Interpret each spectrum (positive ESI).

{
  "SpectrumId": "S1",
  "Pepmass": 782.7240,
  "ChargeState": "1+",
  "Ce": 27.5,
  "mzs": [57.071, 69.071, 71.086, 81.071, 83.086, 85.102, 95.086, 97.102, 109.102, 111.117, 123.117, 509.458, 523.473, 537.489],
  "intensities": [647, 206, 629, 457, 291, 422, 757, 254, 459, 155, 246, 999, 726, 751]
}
[M+NH4]+ of TG 45:0, C48H92O6 (rule-based lipid annotation). Retention 20.6 min.
Assigned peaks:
  57.071 C4H9+
  69.071 C5H9+
  71.086 C5H11+
  81.071 C6H9+
  83.086 C6H11+
  85.102 C6H13+
  95.086 C7H11+
  97.102 C7H13+
  109.102 C8H13+
  111.117 C8H15+
  509.458 C32H61O4+
  523.473 C33H63O4+
  537.489 C34H65O4+

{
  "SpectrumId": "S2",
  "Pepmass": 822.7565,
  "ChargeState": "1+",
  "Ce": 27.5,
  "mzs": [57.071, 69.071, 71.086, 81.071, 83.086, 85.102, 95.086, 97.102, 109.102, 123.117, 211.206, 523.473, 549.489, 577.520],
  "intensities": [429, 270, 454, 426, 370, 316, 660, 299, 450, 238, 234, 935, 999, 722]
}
triacylglycerol; TG 48:1; C51H96O6; [M+NH4]+. Only the total of carbons and double bonds is known. Retention 20.6 min.
Assigned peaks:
  57.071 C4H9+
  69.071 C5H9+
  71.086 C5H11+
  81.071 C6H9+
  83.086 C6H11+
  85.102 C6H13+
  95.086 C7H11+
  97.102 C7H13+
  109.102 C8H13+
  211.206 C14H27O+
  523.473 C33H63O4+
  549.489 C35H65O4+
  577.520 C37H69O4+

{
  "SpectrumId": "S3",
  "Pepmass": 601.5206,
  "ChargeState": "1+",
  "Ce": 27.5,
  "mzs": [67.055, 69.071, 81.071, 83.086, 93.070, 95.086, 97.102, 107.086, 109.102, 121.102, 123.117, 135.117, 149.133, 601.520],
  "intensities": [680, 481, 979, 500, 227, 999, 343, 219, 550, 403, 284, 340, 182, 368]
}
Composition C39H69O4+; not identified further. Estimated probability 0.99. Retention 20.5 min.
Assigned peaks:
  67.055 C5H7+
  69.071 C5H9+
  81.071 C6H9+
  83.086 C6H11+
  93.070 C7H9+
  95.086 C7H11+
  97.102 C7H13+
  107.086 C8H11+
  109.102 C8H13+
  149.133 C11H17+
  601.520 precursor

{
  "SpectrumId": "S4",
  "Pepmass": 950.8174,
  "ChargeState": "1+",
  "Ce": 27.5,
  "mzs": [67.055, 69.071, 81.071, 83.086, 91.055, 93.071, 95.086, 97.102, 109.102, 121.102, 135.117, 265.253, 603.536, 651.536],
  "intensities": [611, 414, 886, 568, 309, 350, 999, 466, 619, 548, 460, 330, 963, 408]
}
triacylglycerol; TG 58:7; C61H104O6; [M+NH4]+. Retention 20.6 min.
Assigned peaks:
  67.055 C5H7+
  69.071 C5H9+
  81.071 C6H9+
  83.086 C6H11+
  91.055 C7H7+
  93.071 C7H9+
  95.086 C7H11+
  97.102 C7H13+
  109.102 C8H13+
  265.253 C18H33O+
  603.536 C39H71O4+
  651.536 C43H71O4+

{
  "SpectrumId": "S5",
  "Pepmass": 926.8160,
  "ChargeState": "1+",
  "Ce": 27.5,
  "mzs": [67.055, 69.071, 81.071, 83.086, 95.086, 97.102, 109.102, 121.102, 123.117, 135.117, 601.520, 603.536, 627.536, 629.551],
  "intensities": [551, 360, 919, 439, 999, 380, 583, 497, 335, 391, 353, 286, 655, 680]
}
[M+NH4]+ of TG 56:5, C59H104O6 (rule-based lipid annotation). Retention 20.6 min.
Assigned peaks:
  67.055 C5H7+
  69.071 C5H9+
  81.071 C6H9+
  83.086 C6H11+
  95.086 C7H11+
  97.102 C7H13+
  109.102 C8H13+
  601.520 C39H69O4+
  603.536 C39H71O4+
  627.536 C41H71O4+
  629.551 C41H73O4+

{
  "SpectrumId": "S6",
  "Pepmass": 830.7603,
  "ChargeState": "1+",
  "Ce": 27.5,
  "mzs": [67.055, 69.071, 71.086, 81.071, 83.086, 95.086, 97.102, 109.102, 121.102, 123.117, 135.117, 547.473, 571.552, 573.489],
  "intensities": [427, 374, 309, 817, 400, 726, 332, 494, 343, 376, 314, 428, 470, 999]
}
Composition C53H100NO5+; not identified further. Estimated probability 0.95. Retention 20.7 min.
Assigned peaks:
  67.055 C5H7+
  69.071 C5H9+
  71.086 C5H11+
  81.071 C6H9+
  83.086 C6H11+
  95.086 C7H11+
  97.102 C7H13+
  109.102 C8H13+
  547.473 C35H63O4+
  573.489 C37H65O4+

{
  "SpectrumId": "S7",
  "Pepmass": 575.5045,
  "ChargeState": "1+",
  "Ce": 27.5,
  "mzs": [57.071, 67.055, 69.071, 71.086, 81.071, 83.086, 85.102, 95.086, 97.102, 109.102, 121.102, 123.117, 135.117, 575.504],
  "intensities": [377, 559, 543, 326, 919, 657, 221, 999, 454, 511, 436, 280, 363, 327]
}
Composition C37H67O4+; not identified further. Estimated probability 1.00. Retention 20.6 min.
Assigned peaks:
  57.071 C4H9+
  67.055 C5H7+
  69.071 C5H9+
  71.086 C5H11+
  81.071 C6H9+
  83.086 C6H11+
  85.102 C6H13+
  95.086 C7H11+
  97.102 C7H13+
  109.102 C8H13+
  575.504 precursor

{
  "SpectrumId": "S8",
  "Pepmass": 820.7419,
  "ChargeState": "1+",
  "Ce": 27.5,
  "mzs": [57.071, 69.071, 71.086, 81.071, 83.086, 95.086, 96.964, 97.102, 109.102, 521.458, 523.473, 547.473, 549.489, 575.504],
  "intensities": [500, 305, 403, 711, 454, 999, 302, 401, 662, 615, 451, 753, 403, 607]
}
Level 3: TG 48:2 | C51H94O6 | [M+NH4]+. Retention 20.6 min.
Assigned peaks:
  57.071 C4H9+
  69.071 C5H9+
  71.086 C5H11+
  81.071 C6H9+
  83.086 C6H11+
  95.086 C7H11+
  97.102 C7H13+
  109.102 C8H13+
  521.458 C33H61O4+
  523.473 C33H63O4+
  547.473 C35H63O4+
  549.489 C35H65O4+
  575.504 C37H67O4+

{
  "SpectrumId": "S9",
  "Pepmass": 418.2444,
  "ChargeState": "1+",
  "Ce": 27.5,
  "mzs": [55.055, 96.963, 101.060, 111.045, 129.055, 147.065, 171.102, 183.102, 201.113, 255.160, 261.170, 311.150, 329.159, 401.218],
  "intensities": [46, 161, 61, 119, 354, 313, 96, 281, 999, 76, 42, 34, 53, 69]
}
Composition C20H36NO8+; not identified further. Estimated probability 1.00. Retention 20.6 min.
Assigned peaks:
  55.055 C4H7+
  101.060 C5H9O2+
  111.045 C6H7O2+
  129.055 C6H9O3+
  147.065 C6H11O4+
  171.102 C9H15O3+
  183.102 C10H15O3+
  201.113 C10H17O4+
  255.160 C14H23O4+
  261.170 C13H25O5+
  401.218 C20H33O8+ loss of NH3

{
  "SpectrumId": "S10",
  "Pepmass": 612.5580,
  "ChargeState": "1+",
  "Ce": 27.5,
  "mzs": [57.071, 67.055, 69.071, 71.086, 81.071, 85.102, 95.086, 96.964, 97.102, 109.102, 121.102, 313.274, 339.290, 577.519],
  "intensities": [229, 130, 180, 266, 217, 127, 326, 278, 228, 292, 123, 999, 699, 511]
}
Lipid: DG 16:0_18:1 (C37H70O5, [M+NH4]+). Retention 20.6 min.
Assigned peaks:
  57.071 C4H9+
  67.055 C5H7+
  69.071 C5H9+
  71.086 C5H11+
  81.071 C6H9+
  85.102 C6H13+
  95.086 C7H11+
  97.102 C7H13+
  109.102 C8H13+
  313.274 C19H37O3+
  339.290 C21H39O3+

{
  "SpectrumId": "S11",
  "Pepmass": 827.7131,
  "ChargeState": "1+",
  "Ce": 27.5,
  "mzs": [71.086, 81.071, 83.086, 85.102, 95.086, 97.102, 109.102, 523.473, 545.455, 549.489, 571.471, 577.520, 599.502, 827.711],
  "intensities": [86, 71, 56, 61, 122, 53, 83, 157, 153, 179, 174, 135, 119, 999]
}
Ion C51H96NaO6+, likely [M+Na]+ of C51H96O6; structure open. Estimated probability 0.93. Retention 20.6 min.
Assigned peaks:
  71.086 C5H11+
  81.071 C6H9+
  83.086 C6H11+
  85.102 C6H13+
  95.086 C7H11+
  97.102 C7H13+
  109.102 C8H13+
  545.455 C33H62NaO4+
  571.471 C35H64NaO4+
  599.502 C37H68NaO4+
  827.711 precursor

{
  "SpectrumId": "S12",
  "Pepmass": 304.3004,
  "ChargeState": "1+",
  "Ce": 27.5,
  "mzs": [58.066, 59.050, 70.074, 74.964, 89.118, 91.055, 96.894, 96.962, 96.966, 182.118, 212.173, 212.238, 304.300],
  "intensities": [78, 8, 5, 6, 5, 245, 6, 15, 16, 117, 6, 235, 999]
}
Benzododecinium, CCCCCCCCCCCC[N+](C)(C)Cc1ccccc1 or a close isomer (C21H38N, [M]+). Estimated probability 0.98. Retention 20.6 min.
Assigned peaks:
  58.066 C3H8N+
  91.055 C7H7+
  212.238 C14H30N+ loss of C7H8
  304.300 precursor
Candidates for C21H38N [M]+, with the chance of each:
  Benzododecinium, CCCCCCCCCCCC[N+](C)(C)Cc1ccccc1 0.98
  something else 0.02

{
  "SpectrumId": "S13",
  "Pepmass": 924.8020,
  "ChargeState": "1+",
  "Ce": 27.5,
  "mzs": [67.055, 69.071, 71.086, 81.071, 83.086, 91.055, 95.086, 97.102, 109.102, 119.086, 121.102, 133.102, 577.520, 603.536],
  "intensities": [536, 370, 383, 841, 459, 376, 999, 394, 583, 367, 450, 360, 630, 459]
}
[M+NH4]+ of TG 56:6, C59H102O6 (rule-based lipid annotation). Retention 20.6 min.
Assigned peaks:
  67.055 C5H7+
  69.071 C5H9+
  71.086 C5H11+
  81.071 C6H9+
  83.086 C6H11+
  91.055 C7H7+
  95.086 C7H11+
  97.102 C7H13+
  109.102 C8H13+
  119.086 C9H11+
  133.102 C10H13+
  577.520 C37H69O4+
  603.536 C39H71O4+

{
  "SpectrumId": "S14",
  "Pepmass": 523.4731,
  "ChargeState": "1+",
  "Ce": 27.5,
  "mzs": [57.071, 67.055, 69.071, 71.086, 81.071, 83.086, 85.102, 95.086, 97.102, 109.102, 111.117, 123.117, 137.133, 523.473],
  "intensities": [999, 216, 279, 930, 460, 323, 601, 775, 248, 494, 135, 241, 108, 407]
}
Ion C33H63O4+, likely [M+H-H2O]+ of C33H64O5; structure open. Estimated probability 0.94. Retention 20.6 min.
Assigned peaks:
  57.071 C4H9+
  67.055 C5H7+
  69.071 C5H9+
  71.086 C5H11+
  81.071 C6H9+
  83.086 C6H11+
  85.102 C6H13+
  95.086 C7H11+
  97.102 C7H13+
  109.102 C8H13+
  111.117 C8H15+
  137.133 C10H17+
  523.473 precursor

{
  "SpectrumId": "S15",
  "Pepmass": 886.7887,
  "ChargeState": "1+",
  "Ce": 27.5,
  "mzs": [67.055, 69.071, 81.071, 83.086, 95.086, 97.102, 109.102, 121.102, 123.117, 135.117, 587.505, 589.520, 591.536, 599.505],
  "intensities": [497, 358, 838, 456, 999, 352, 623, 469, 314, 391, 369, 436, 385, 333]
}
Level 3: TG 53:4 | C56H100O6 | [M+NH4]+. Sum composition; the individual chains are not resolved. Retention 20.5 min.
Assigned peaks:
  67.055 C5H7+
  69.071 C5H9+
  81.071 C6H9+
  83.086 C6H11+
  95.086 C7H11+
  97.102 C7H13+
  109.102 C8H13+
  587.505 C38H67O4+
  589.520 C38H69O4+
  591.536 C38H71O4+
  599.505 C39H67O4+

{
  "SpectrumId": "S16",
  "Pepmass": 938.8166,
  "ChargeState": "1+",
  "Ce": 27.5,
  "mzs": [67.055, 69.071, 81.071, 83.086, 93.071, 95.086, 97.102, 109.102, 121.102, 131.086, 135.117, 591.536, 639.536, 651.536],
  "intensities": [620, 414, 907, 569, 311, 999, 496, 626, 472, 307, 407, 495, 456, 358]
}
triacylglycerol; TG 57:6; C60H104O6; [M+NH4]+. Retention 20.6 min.
Assigned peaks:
  67.055 C5H7+
  69.071 C5H9+
  81.071 C6H9+
  83.086 C6H11+
  93.071 C7H9+
  95.086 C7H11+
  97.102 C7H13+
  109.102 C8H13+
  131.086 C10H11+
  591.536 C38H71O4+
  639.536 C42H71O4+
  651.536 C43H71O4+

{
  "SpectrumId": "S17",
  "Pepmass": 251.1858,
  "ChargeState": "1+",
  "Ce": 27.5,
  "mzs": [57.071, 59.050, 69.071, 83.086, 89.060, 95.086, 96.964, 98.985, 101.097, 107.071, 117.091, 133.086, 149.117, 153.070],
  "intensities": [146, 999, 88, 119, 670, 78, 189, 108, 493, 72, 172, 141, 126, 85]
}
Ion C12H27O5+, likely [M+H]+ of C12H26O5; structure open. Estimated probability 0.98. Retention 20.6 min.
Assigned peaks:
  57.071 C4H9+
  59.050 C3H7O+
  69.071 C5H9+
  83.086 C6H11+
  89.060 C4H9O2+
  95.086 C7H11+
  101.097 C6H13O+
  107.071 C4H11O3+
  117.091 C6H13O2+
  133.086 C6H13O3+
  149.117 C7H17O3+

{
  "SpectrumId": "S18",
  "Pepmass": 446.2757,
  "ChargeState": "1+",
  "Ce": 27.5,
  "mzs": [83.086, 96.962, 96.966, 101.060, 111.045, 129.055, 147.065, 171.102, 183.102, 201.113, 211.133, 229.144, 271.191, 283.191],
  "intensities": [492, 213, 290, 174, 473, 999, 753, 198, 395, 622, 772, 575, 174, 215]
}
Ion C22H40NO8+, likely [M+NH4]+ of C22H36O8; structure open. Estimated probability 0.91. Retention 20.6 min.
Assigned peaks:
  83.086 C6H11+
  101.060 C5H9O2+
  111.045 C6H7O2+
  129.055 C6H9O3+
  147.065 C6H11O4+
  171.102 C9H15O3+
  183.102 C10H15O3+
  201.113 C10H17O4+
  211.133 C12H19O3+
  229.144 C12H21O4+
  271.191 C15H27O4+
  283.191 C16H27O4+
Candidates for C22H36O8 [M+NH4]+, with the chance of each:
  O=C1CCCCC(=O)OCCCCOC(=O)CCCCC(=O)OCCCCCCO1 (in silico) 0.09
  CC1(C)COC(=O)CCCCC(=O)OCC(C)(C)COC(=O)CCCCC(=O)OC1 0.04
  O=C1CCCCCCC(=O)OCCCCOC(=O)CCCCC(=O)OCCCCO1 (in silico) 0.03
  something else 0.84

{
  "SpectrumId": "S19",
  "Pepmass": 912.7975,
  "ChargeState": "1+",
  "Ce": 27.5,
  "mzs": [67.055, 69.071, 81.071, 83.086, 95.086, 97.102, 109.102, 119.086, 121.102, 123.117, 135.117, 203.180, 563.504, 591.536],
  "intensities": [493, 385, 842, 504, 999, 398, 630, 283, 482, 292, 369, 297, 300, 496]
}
Composition C56H107NNaO6+; not identified further. Another ion of the same compound would help confirm this. Estimated probability 0.93. Retention 20.5 min.
Assigned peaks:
  67.055 C5H7+
  69.071 C5H9+
  81.071 C6H9+
  83.086 C6H11+
  95.086 C7H11+
  97.102 C7H13+
  109.102 C8H13+
  119.086 C9H11+
  203.180 C15H23+

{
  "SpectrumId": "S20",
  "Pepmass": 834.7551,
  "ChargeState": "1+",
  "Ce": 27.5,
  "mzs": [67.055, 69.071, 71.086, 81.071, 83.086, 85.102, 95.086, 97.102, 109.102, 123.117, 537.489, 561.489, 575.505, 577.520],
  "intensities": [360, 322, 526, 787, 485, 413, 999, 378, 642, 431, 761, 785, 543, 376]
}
[M+NH4]+ of TG 49:2, C52H96O6 (rule-based lipid annotation). Retention 20.6 min.
Assigned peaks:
  67.055 C5H7+
  69.071 C5H9+
  71.086 C5H11+
  81.071 C6H9+
  83.086 C6H11+
  85.102 C6H13+
  95.086 C7H11+
  97.102 C7H13+
  109.102 C8H13+
  537.489 C34H65O4+
  561.489 C36H65O4+
  575.505 C37H67O4+
  577.520 C37H69O4+

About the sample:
Source: Homo sapiens
Acquired on: Thermo Q Exactive Orbitrap
Extract: hexane phase (neutral lipids)
Clinical group: healthy
Material: adipose tissue
Run details: extraction phase: HEX; sample source: Abdominal WAT; chromatography: Reversed phase; Thermo Accucore C18 (150 x 2.1mm,2.6um)
Data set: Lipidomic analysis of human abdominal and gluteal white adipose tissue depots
